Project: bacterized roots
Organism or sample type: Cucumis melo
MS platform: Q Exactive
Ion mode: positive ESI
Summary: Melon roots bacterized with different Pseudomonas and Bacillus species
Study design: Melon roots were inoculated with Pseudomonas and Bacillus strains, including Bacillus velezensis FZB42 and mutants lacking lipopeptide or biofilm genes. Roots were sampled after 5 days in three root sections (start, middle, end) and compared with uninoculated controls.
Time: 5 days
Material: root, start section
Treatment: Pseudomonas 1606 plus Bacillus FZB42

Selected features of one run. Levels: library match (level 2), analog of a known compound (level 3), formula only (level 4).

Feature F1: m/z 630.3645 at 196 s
strong (>30%): 481.2947 [C30H41O5+] 630.3643 [C35H52NO9+ precursor]
medium (5-30%): 97.0648 [C6H9O+] 109.1011 [C8H13+] 111.0805 [C7H11O+] 123.0805 [C8H11O+] 137.0961 [C9H13O+] 139.0756 [C8H11O2+] 151.1122 [C10H15O+] 612.3533 [C35H50NO8+]
weak (<5%): 95.0855 [C7H11+] 109.0655 [C7H9O+] 119.0864 135.0804 [C9H11O+] 147.1169 [C11H15+] 149.0957 [C10H13O+] 159.1163 [C12H15+] 163.1120 [C11H15O+] 165.0916 [C10H13O2+] 177.1279 [C12H17O+] 187.1117 [C13H15O+] 189.1278 [C13H17O+] 273.1479 [C17H21O3+] 283.1690 [C19H23O2+] 285.1316 315.1956 [C20H27O3+] 387.2179 [C23H31O5+] 459.3008 463.2886 [C23H43O9+] 499.3058 [C30H43O6+] 570.3434 [C33H48NO7+]
Call: Best ion formula, uncertain: C35H52NO9+. This ion alone may not settle the call. Confidence 0.52.

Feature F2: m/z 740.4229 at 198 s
strong (>30%): 109.1014 [C8H13+] 189.1281 [C13H17O+] 325.2166 [C22H29O2+] 343.2278 [C22H31O3+] 367.2266 [C24H31O3+] 385.2376 [C24H33O4+] 403.2485 [C24H35O5+]
medium (5-30%): 81.0703 [C6H9+] 83.0857 [C6H11+] 95.0493 [C6H7O+] 95.0857 [C7H11+] 105.0700 [C8H9+] 107.0857 [C8H11+] 121.1013 123.0803 [C8H11O+] 135.0808 [C9H11O+] 137.0962 [C9H13O+] 145.1012 [C11H13+] 147.1167 [C11H15+] 149.0961 [C10H13O+] 159.1168 [C12H15+] 171.1168 [C13H15+] 175.1121 [C12H15O+] 179.1069 [C11H15O2+] 187.1120 [C13H15O+] 291.1743 [C21H23O+] 307.2044 [C22H27O+] 339.2333 [C23H31O2+] 341.2114 [C22H29O3+] 349.2153 [C24H29O2+] 383.2595 [C25H35O3+] 411.2522 [C26H35O4+] 447.2880 465.3012 467.3170 [C30H43O4+] 483.3111 [C30H43O5+]
Call: Ion C38H62NO13+, likely [M+NH4]+ of C38H58O13; structure open. Likely class: Steroids and steroid derivatives. Confidence 0.92.
Structure candidates for C38H58O13 [M+NH4]+, most likely first: CC(=O)OC(C)(C)C=CC(O)C(C)(O)C1C(O)CC2(C)C3CC=C4C(CC(OC5OC(CO)C(O)C(O)C5O)C(=O)C4(C)C)C3(C)C(=O)CC12C (in silico): 0.14 | other: 0.86

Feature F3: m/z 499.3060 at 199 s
strong (>30%): 95.0492 [C6H7O+] 97.0648 [C6H9O+] 111.0804 [C7H11O+] 133.1011 [C10H13+] 147.1169 [C11H15+] 159.1170 [C12H15+] 161.0960 [C11H13O+] 171.1168 [C13H15+] 175.1116 [C12H15O+] 187.1115 [C13H15O+] 189.1275 [C13H17O+] 463.2821 481.2943 [C30H41O5+]
medium (5-30%): 91.0543 [C7H7+] 93.0699 [C7H9+] 95.0858 [C7H11+] 105.0699 [C8H9+] 107.0855 [C8H11+] 109.1011 [C8H13+] 119.0854 [C9H11+] 121.1015 123.0806 [C8H11O+] 135.0806 [C9H11O+] 139.0756 [C8H11O2+] 145.1013 [C11H13+] 147.0804 [C10H11O+] 149.0963 [C10H13O+] 151.1119 [C10H15O+] 157.1015 [C12H13+] 161.1324 [C12H17+] 199.1474 [C15H19+] 231.1018 [C14H15O3+] 241.1591 [C17H21O+] 265.1945 [C20H25+] 307.2043 [C22H27O+] 421.2739 [C28H37O3+]
Call: Composition C30H43O6+; not identified further. Likely class: Steroids and steroid derivatives. May be an in-source fragment. Confidence 1.00.

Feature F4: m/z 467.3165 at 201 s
strong (>30%): 109.1012 [C8H13+] 123.1168 [C9H15+] 151.1118 [C10H15O+] 467.3161 [C30H43O4+ precursor]
medium (5-30%): 79.0544 [C6H7+] 81.0701 [C6H9+] 83.0493 [C5H7O+] 93.0700 [C7H9+] 95.0492 [C6H7O+] 95.0856 [C7H11+] 105.0699 [C8H9+] 107.0856 [C8H11+] 109.0647 [C7H9O+] 119.0855 [C9H11+] 121.1011 133.1010 [C10H13+] 135.0805 [C9H11O+] 135.1167 [C10H15+] 145.1011 [C11H13+] 147.1170 [C11H15+] 149.0961 [C10H13O+] 159.1169 [C12H15+] 161.1325 [C12H17+] 165.1270 [C11H17O+] 171.1168 [C13H15+] 173.1327 [C13H17+] 185.1326 [C14H17+] 187.1118 [C13H15O+] 189.1277 [C13H17O+] 223.1479 [C17H19+] 241.1580 [C17H21O+] 283.1689 [C19H23O2+] 301.1790 [C19H25O3+] 407.2958 [C28H39O2+] 431.2946 [C30H39O2+] 449.3048 [C30H41O3+]
Call: Composition C30H43O4+; not identified further. Confidence 0.97.

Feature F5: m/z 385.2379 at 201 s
strong (>30%): 135.0804 [C9H11O+] 147.1170 [C11H15+] 189.1275 [C13H17O+] 223.1481 [C17H19+] 249.1640 [C19H21+] 291.1741 [C21H23O+] 307.2052 [C22H27O+] 325.2160 [C22H29O2+] 341.2108 [C22H29O3+] 343.2275 [C22H31O3+] 367.2264 [C24H31O3+] 385.2376 [C24H33O4+ precursor]
medium (5-30%): 97.0647 [C6H9O+] 107.0856 [C8H11+] 109.1010 [C8H13+] 137.0959 [C9H13O+] 145.1015 [C11H13+] 149.0964 [C10H13O+] 157.1013 [C12H13+] 159.1173 [C12H15+] 171.1171 [C13H15+] 175.1116 [C12H15O+] 179.1073 [C11H15O2+] 181.1014 [C14H13+] 195.1172 [C15H15+] 207.1163 [C16H15+] 209.1320 [C16H17+] 224.1557 [C17H20+•] 233.1326 247.1473 263.1798 [C20H23+] 265.1576 [C19H21O+] 265.1947 [C20H25+] 273.1642 [C21H21+] 289.1948 [C22H25+] 349.2159 [C24H29O2+]
Call: Composition C24H33O4+; not identified further. Likely class: Steroids and steroid derivatives. Confidence 1.00.

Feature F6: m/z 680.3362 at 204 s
strong (>30%): 111.0806 [C7H11O+] 481.2941 499.3056
medium (5-30%): 95.0854 [C7H11+] 97.0648 [C6H9O+] 105.0700 [C8H9+] 107.0854 [C8H11+] 109.0647 [C7H9O+] 123.0804 [C8H11O+] 135.0806 [C9H11O+] 137.0959 [C9H13O+] 139.0744 145.1009 [C11H13+] 147.1165 [C11H15+] 159.1171 165.0909 [C10H13O2+] 171.1166 [C13H15+] 173.1324 [C13H17+] 174.0582 [C10H7FN2+•] 183.1178 187.1119 [C13H15O+] 189.1275 [C13H17O+] 263.1800 283.1702 323.2012 341.2112 363.2680 369.2064 387.2176 405.2280 405.2774 423.2876 447.2888 465.2978 594.4169
weak (<5%): 217.1587 [C15H21O+]
Call: Formula only (level 4): C38H42FN7O4, [M+H]+.

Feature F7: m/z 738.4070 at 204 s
strong (>30%): 463.2839 481.2955 [C30H41O5+]
medium (5-30%): 95.0492 [C6H7O+] 97.0649 [C6H9O+] 111.0805 [C7H11O+] 123.0806 [C8H11O+] 147.1168 [C11H15+] 161.0962 [C11H13O+] 165.0910 [C10H13O2+] 171.1165 [C13H15+] 175.1121 [C12H15O+] 189.1274 [C13H17O+] 421.2744 [C28H37O3+] 482.2972 499.3044 [C30H43O6+] 500.3093
weak (<5%): 95.0858 107.0851 [C8H11+] 121.1013 135.0805 137.0956 [C9H13O+] 139.0750 [C8H11O2+] 145.1014 [C11H13+] 149.0955 [C10H13O+] 157.1015 159.1172 [C12H15+] 187.1127 [C13H15O+] 199.1487 [C15H19+] 215.1421 [C15H19O+] 217.1235 231.1016 [C14H15O3+] 241.1595 [C17H21O+] 263.1790 283.2066 323.2009 445.2756
Call: C38H56O13, [M+NH4]+: Cucurbitacin B 2-O-beta-D-glucoside or an isomer (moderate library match). CC(=O)OC(C)(C)C=CC(=O)C(C)(O)C1C(O)CC2(C)C3CC=C4C(CC(OC5OC(CO)C(O)C(O)C5O)C(=O)C4(C)C)C3(C)C(=O)CC12C. Class: Lipids and lipid-like molecules > Steroids and steroid derivatives.

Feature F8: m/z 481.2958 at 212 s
strong (>30%): 95.0492 [C6H7O+] 481.2952 [C30H41O5+ precursor]
medium (5-30%): 93.0700 [C7H9+] 97.0649 [C6H9O+] 105.0698 [C8H9+] 109.1012 [C8H13+] 123.0808 [C8H11O+] 135.0805 [C9H11O+] 145.1024 147.1172 [C11H15+] 149.0961 [C10H13O+] 157.1006 [C12H13+] 159.1171 [C12H15+] 161.0961 [C11H13O+] 165.0907 [C10H13O2+] 171.1171 [C13H15+] 175.1122 [C12H15O+] 189.1277 [C13H17O+] 199.1116 [C14H15O+] 223.1499 241.1590 [C17H21O+] 265.1955 [C20H25+] 283.2061 [C20H27O+] 401.7787 463.2855 [C30H39O4+]
Call: Composition C30H41O5+; not identified further. Likely class: Steroids and steroid derivatives. Confidence 1.00.

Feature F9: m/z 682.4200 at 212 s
strong (>30%): 83.0858 [C6H11+] 109.1014 [C8H13+] 325.2164 [C22H29O2+] 343.2275 [C22H31O3+] 367.2272 [C24H31O3+] 385.2380 [C24H33O4+] 403.2480 [C24H35O5+]
medium (5-30%): 107.0857 [C8H11+] 119.0852 [C9H11+] 135.0804 [C9H11O+] 137.0964 [C9H13O+] 145.1011 [C11H13+] 147.1171 [C11H15+] 149.0963 [C10H13O+] 151.1120 [C10H15O+] 171.1172 [C13H15+] 175.1116 [C12H15O+] 179.1072 [C11H15O2+] 189.1275 [C13H17O+] 223.1477 [C17H19+] 291.1746 [C21H23O+] 307.2059 [C22H27O+] 339.2315 [C23H31O2+] 341.2118 [C22H29O3+] 349.2167 [C24H29O2+] 383.2585 [C25H35O3+] 467.3155
weak (<5%): 81.0701 [C6H9+] 95.0859 [C7H11+] 123.1169 [C9H15+] 161.0962 [C11H13O+] 161.1333 [C12H17+] 187.1116 [C13H15O+] 199.1484 [C15H19+] 247.1498 365.2513
Call: Ion C36H60NO11+, likely [M+NH4]+ of C36H56O11; structure open. Likely class: Steroids and steroid derivatives. Confidence 0.99.

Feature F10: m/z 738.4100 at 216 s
strong (>30%): 463.2847 481.2953 [C30H41O5+]
medium (5-30%): 93.0700 95.0493 [C6H7O+] 97.0649 [C6H9O+] 105.0699 107.0856 [C8H11+] 109.1012 [C8H13+] 111.0805 [C7H11O+] 123.0806 [C8H11O+] 133.1008 [C10H13+] 135.0805 [C9H11O+] 137.0960 [C9H13O+] 139.0755 [C8H11O2+] 145.1013 [C11H13+] 147.1168 [C11H15+] 151.1119 [C10H15O+] 159.1170 [C12H15+] 161.0963 [C11H13O+] 161.1324 [C12H17+] 171.1169 [C13H15+] 175.1118 [C12H15O+] 187.1118 [C13H15O+] 189.1275 [C13H17O+] 231.1020 [C14H15O3+] 241.1588 [C17H21O+] 265.1947 [C20H25+] 307.2056 [C22H27O+] 325.2153 [C22H29O2+] 421.2742 [C28H37O3+] 439.2852 445.2740 499.3056
weak (<5%): 119.0858 [C9H11+] 149.0962 [C10H13O+] 403.2650 [C28H35O2+]
Call: C38H56O13, [M+NH4]+: Cucurbitacin B 2-O-beta-D-glucoside or an isomer (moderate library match). CC(=O)OC(C)(C)C=CC(=O)C(C)(O)C1C(O)CC2(C)C3CC=C4C(CC(OC5OC(CO)C(O)C(O)C5O)C(=O)C4(C)C)C3(C)C(=O)CC12C. Class: Lipids and lipid-like molecules / Steroids and steroid derivatives.

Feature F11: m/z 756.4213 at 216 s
strong (>30%): 184.0735 [C9H12O4+•] 463.2844 481.2952
medium (5-30%): 86.0965 [C5H12N+] 95.0492 [C6H7O+] 97.0650 [C6H9O+] 111.0805 [C7H11O+] 133.1013 [C10H13+] 137.0963 [C9H13O+] 147.1172 [C11H15+] 159.1172 [C12H15+] 161.0965 [C11H13O+] 161.1329 [C12H17+] 171.1166 [C13H15+] 175.1118 [C12H15O+] 189.1271 [C13H17O+] 231.1023 [C14H15O3+] 421.2728 445.2731 499.3054 [C30H43O6+]
weak (<5%): 93.0700 [C7H9+] 123.0805 [C8H11O+] 145.1010 [C11H13+] 151.1119 [C10H15O+] 159.1020 [C8H15O3+] 187.1122 [C13H15O+] 241.1598 [C17H21O+] 265.1953 [C20H25+] 307.2057 [C22H27O+] 325.2166 [C22H29O2+] 343.2285 [C22H31O3+] 437.2702
Call: The ion is best explained as C38H62NO14+.

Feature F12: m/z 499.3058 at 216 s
strong (>30%): 95.0493 [C6H7O+] 97.0649 [C6H9O+] 105.0699 [C8H9+] 111.0806 [C7H11O+] 159.1172 [C12H15+] 161.0964 [C11H13O+] 189.1275 [C13H17O+] 463.2845 [C30H39O4+] 481.2955 [C30H41O5+]
medium (5-30%): 93.0699 [C7H9+] 95.0857 [C7H11+] 107.0856 [C8H11+] 119.0855 [C9H11+] 123.0805 [C8H11O+] 133.1011 [C10H13+] 135.0806 [C9H11O+] 137.0962 [C9H13O+] 145.1012 [C11H13+] 147.1171 [C11H15+] 149.0962 [C10H13O+] 151.1120 [C10H15O+] 157.1016 [C12H13+] 161.1324 [C12H17+] 171.1166 [C13H15+] 173.0965 [C12H13O+] 175.1124 [C12H15O+] 177.1279 [C12H17O+] 187.1114 [C13H15O+] 195.1169 [C15H15+] 197.1319 [C15H17+] 199.1482 [C15H19+] 231.1017 [C14H15O3+] 241.1587 [C17H21O+] 265.1949 [C20H25+] 307.2054 [C22H27O+] 325.2157 [C22H29O2+]
Call: Composition C30H43O6+; not identified further. Likely class: Steroids and steroid derivatives. Confidence 1.00.
